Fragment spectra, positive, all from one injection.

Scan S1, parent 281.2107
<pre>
	67.0542  571 C5H7+
	69.0699  506 C5H9+
	81.0697  782 C6H9+
	83.0853  471 C6H11+ loss of C11H18O3
	95.0853  868 C7H11+ loss of C10H18O3
	109.1010  554 C8H13+ loss of C9H16O3
	119.0853  514 C9H11+ loss of C8H18O3
	121.1010  528 C9H13+ loss of C8H16O3
	133.1009  641 C10H13+ loss of C7H16O3
	137.0959  572 C9H13O+ loss of C8H16O2
	151.1114  500 C10H15O+ loss of C7H14O2
	203.1790  707
	231.1739  525
	249.1843  1000
</pre>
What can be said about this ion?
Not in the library, but it fragments like FA 18:3;O offset by -14.0157 = -CH2. Likely C17H28O3, observed as [M+H]+. Most simply one CH2 fewer (demethylated form or lower homolog), position undetermined. Treat the relationship as a lead only. Eluted at 10.9 min.

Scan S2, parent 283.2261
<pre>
	67.0542  625 C5H7+
	69.0698  568 C5H9+
	81.0697  958 C6H9+
	83.0853  614 C6H11+
	93.0696  482 C7H9+ loss of C10H22O3
	95.0853  932 C7H11+ loss of C10H20O3
	109.1010  949 C8H13+ loss of C9H18O3
	113.0958  502 C7H13O+ loss of C10H18O2
	121.1010  940 C9H13+ loss of C8H18O3
	125.0959  645 C8H13O+ loss of C9H18O2
	135.1166  545 C10H15+ loss of C7H16O3
	205.1946  557 C15H25+ loss of C2H6O3
	233.1894  542 C16H25O+ loss of CH6O2
	251.1998  1000 C16H27O2+ loss of CH4O
</pre>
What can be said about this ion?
Ion formula C17H31O3+; adduct and structure open. Eluted at 10.9 min.

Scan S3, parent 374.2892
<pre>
	67.0542  183 C5H7+
	81.0697  294 C6H9+
	95.0853  313 C7H11+
	109.1009  220 C8H13+
	123.1164  131 C9H15+
	135.1165  137 C10H15+
	229.1946  223 C17H25+ loss of C3H15NO5
	247.2054  346 C17H27O+ loss of C3H13NO4
	265.2155  136 C17H29O2+ loss of C3H11NO3
	275.1998  224 C18H27O2+ loss of C2H13NO3
	279.2312  1000 C18H31O2+ loss of C2H9NO3
	293.2103  262 C18H29O3+ loss of C2H11NO2
	311.2209  141 C18H31O4+ loss of C2H9NO
	325.2362  167 C19H33O4+ loss of CH7NO
</pre>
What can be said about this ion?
Ion formula C20H40NO5+; adduct and structure open. Eluted at 10.9 min.

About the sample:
Source given for the study: environmental samples
Method: laboratory 16
Extract: PPL solid-phase extraction
Material: algae extract 45% in marine DOM
Project: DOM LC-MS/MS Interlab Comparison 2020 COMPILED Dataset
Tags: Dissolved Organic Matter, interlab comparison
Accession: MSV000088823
